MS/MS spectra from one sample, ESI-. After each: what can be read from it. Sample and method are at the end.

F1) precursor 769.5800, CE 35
ABUNDANT | 111.081 [C7H11O-], 255.231 [C16H31O2-], 485.346 [C27H49O7-], 723.574 [C43H79O8- (loss of CH2O2)]
LESS ABUNDANT | 173.080 [C8H13O4-], 247.117 [C11H19O6-], 283.263 [C18H35O2-], 705.494
LOW ABUNDANCE | 92.897, 101.975, 107.986, 187.837, 211.813, 229.106 [C11H17O5-], 352.293, 355.658, 363.349, 392.046, 587.164, 638.761
Call: The ion is C44H81O10-. Class: Glycerolipids. Retention 484 s.

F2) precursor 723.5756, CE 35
ABUNDANT | 111.082 [C7H11O-], 173.082 [C8H13O4-], 255.233 [C16H31O2-], 485.350 [C27H49O7-], 723.580 [C43H79O8- precursor]
LESS ABUNDANT | 83.050 [C5H7O-], 101.060 [C5H9O2-], 157.041, 247.118 [C11H19O6-], 269.132 [C21H17-], 354.340, 356.299, 627.377, 715.257
Call: C43H79O8-; most likely C43H80O8 as [M-H]-. No structure assigned. Retention 486 s.

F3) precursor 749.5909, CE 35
ABUNDANT | 111.081 [C7H11O-], 255.231 [C16H31O2-], 281.247 [C18H33O2-], 485.346 [C27H49O7-], 511.361 [C29H51O7-], 749.589 [C45H81O8- precursor]
LESS ABUNDANT | 173.081 [C8H13O4-], 229.106 [C11H17O5-], 247.117 [C11H19O6-]
LOW ABUNDANCE | 99.926, 107.919, 109.065, 122.895, 126.899, 133.043, 163.065, 211.097, 240.817, 255.255, 526.790, 555.819
Call: C45H81O8-; most likely C45H82O8 as [M-H]-. No structure assigned. Retention 490 s.

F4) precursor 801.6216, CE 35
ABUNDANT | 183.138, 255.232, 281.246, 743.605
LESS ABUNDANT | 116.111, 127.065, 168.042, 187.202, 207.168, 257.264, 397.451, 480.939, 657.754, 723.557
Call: No annotation. Retention 493 s.

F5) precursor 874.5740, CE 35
ABUNDANT | 112.985 [C2H2NaO4-], 806.581
LESS ABUNDANT | 169.839, 170.136, 177.001 [C3H6NaO7-], 214.800, 216.188, 230.077, 281.247, 290.319, 617.799
Call: The ion is C44H86NNaO12P-. Another ion of the same compound would help confirm this. Retention 495 s.

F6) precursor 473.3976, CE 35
ABUNDANT | 473.398 [C31H53O3- precursor]
LOW ABUNDANCE | 165.091 [C10H13O2-], 170.008, 204.151, 205.159 [C14H21O-], 207.139 [C13H19O2-], 243.962, 246.184, 248.171, 249.148 [C15H21O3-], 249.274, 291.075
Call: C31H53O3-; most likely C31H54O3 as [M-H]-. No structure assigned. Class: Benzene and substituted derivatives. Retention 498 s.
Possible structures for C31H54O3 [M-H]- (probability): hexadecyl 3,5-ditert-butyl-4-hydroxybenzoate, CCCCCCCCCCCCCCCCOC(=O)c1cc(C(C)(C)C)c(O)c(C(C)(C)C)c1: 46%; hexadecyl 3,5-dibutyl-4-hydroxybenzoate, CCCCCCCCCCCCCCCCOC(=O)c1cc(CCCC)c(O)c(CCCC)c1: 12%; hexadecyl 4-hydroxy-3,5-bis(2-methylpropyl)benzoate, CCCCCCCCCCCCCCCCOC(=O)c1cc(CC(C)C)c(O)c(CC(C)C)c1: 4%; not listed: 38%

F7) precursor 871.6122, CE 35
ABUNDANT | 112.985 [C2H2NaO4-], 743.604
LESS ABUNDANT | 168.041, 281.248, 283.977, 482.139, 509.096, 803.561
LOW ABUNDANCE | 126.115, 165.795, 235.999, 276.020, 303.082
Call: The ion is C45H89N2NaO10P-. Another ion of the same compound would help confirm this. Retention 498 s.

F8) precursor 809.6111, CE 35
ABUNDANT | 125.096 [C8H13O-], 255.231 [C16H31O2-], 281.247 [C18H33O2-], 499.362 [C28H51O7-], 525.377 [C30H53O7-], 763.606 [C46H83O8- (loss of CH2O2)]
LESS ABUNDANT | 187.096 [C9H15O4-], 243.122 [C12H19O5-], 261.133 [C12H21O6-]
LOW ABUNDANCE | 97.065 [C6H9O-], 123.081, 169.086
Call: The ion is C47H85O10-. Retention 500 s.

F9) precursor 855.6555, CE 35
ABUNDANT | 795.635 [C46H88N2O6P- (loss of C2H4O2)]
LESS ABUNDANT | 168.042 [C4H11NO4P-]
Call: C48H92N2O8P-; most likely C47H91N2O6P as [M+HCOO]-. No structure assigned. Retention 501 s.

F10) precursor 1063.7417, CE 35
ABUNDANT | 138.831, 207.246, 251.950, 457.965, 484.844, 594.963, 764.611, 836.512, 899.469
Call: No annotation. Retention 508 s.

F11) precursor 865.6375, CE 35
ABUNDANT | 819.581 [C46H85NaO8P- (loss of CH6N2)]
LESS ABUNDANT | 113.908, 147.960, 149.179, 208.913, 246.812, 255.230 [C16H31O2-], 281.247, 294.751, 355.387, 397.133, 405.732, 458.300, 477.875, 687.487, 789.531, 801.280
LOW ABUNDANCE | 95.063, 99.063
Call: The ion is C47H91N2NaO8P-. Another ion of the same compound would help confirm this. Retention 522 s.

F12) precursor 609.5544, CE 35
ABUNDANT | 563.549 [C36H71N2O2- (loss of CH2O2)]
LESS ABUNDANT | 297.289 [C18H37N2O-], 325.320 [C20H41N2O-], 609.552 [C37H73N2O4- precursor]
LOW ABUNDANCE | 86.929, 101.030, 127.159, 139.082, 225.838, 242.885, 254.248, 348.336, 376.057, 526.809
Call: The ion is C37H73N2O4-. Retention 531 s.

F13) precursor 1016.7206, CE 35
ABUNDANT | 970.714 [C54H100NO13- (loss of CH2O2)]
LESS ABUNDANT | 646.611 [C42H80NO3-]
LOW ABUNDANCE | 101.024, 107.856, 107.860, 112.985, 113.023, 179.054, 221.064, 237.221, 252.819, 365.339, 390.371, 456.512, 616.600, 765.242, 790.651, 808.661
Call: The ion is C55H102NO15-. Class: Sphingolipids. Retention 532 s.

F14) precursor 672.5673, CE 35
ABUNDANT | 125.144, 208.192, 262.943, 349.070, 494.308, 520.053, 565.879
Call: No confident match or formula. Retention 533 s.

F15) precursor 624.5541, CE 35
ABUNDANT | 578.549 [C37H72NO3- (loss of CH2O2)]
LESS ABUNDANT | 95.931, 99.009 [C4H3O3-], 110.002, 120.926, 226.993, 241.035, 291.860, 322.311 [C21H40NO-], 336.326 [C22H42NO-], 350.340 [C23H44NO-], 519.358
Call: The ion is C38H74NO5-. Class: Sphingolipids. Retention 538 s.

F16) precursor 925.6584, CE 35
ABUNDANT | 112.985 [C2H2NaO4-], 797.650
LESS ABUNDANT | 168.042
LOW ABUNDANCE | 111.023, 207.213, 259.296, 269.749, 299.272, 317.328, 394.938, 457.001, 506.823, 671.318, 678.099, 747.547, 797.736, 815.098, 819.580, 857.670
Call: The ion is C49H95N2NaO10P-. Another ion of the same compound would help confirm this. Retention 539 s.

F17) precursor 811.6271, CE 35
ABUNDANT | 125.096 [C8H13O-], 255.231 [C16H31O2-], 283.262 [C18H35O2-], 765.621 [C46H85O8- (loss of CH2O2)]
LESS ABUNDANT | 187.096 [C9H15O4-], 243.122 [C12H19O5-], 261.132 [C12H21O6-], 499.361 [C28H51O7-], 527.393 [C30H55O7-]
LOW ABUNDANCE | 97.065, 112.984, 123.080, 220.778, 276.136, 278.240, 298.982, 438.232, 541.083, 705.487, 795.339
Call: The ion is C47H87O10-. Retention 540 s.

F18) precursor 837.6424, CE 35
ABUNDANT | 125.096 [C8H13O-], 283.263 [C18H35O2-], 791.637 [C48H87O8- (loss of CH2O2)]
LESS ABUNDANT | 187.096 [C9H15O4-], 243.122 [C12H19O5-], 261.133 [C12H21O6-], 281.247 [C18H33O2-], 309.278 [C20H37O2-], 499.362 [C28H51O7-], 525.378 [C30H53O7-], 527.393 [C30H55O7-], 553.407 [C32H57O7-], 700.559, 701.560 [C40H77O9-]
LOW ABUNDANCE | 97.065, 123.081, 131.020, 151.123, 168.892, 169.086, 195.905, 202.136, 255.232 [C16H31O2-], 455.877, 571.036, 673.404, 699.556, 769.617 [C45H85O9- (loss of C4H4O)], 775.572
Call: The ion is C49H89O10-. Retention 541 s.

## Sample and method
Organism: Homo sapiens
Mass spectrometer: Obitrap ID-X Tribrid
Clinical group: deceased body donor
Material: tibial bone
Method: HILIC, negative ESI, metabolomics
Decomposition stage: Fresh
Time: 2-10 days (fresh, pre-placement)
Project: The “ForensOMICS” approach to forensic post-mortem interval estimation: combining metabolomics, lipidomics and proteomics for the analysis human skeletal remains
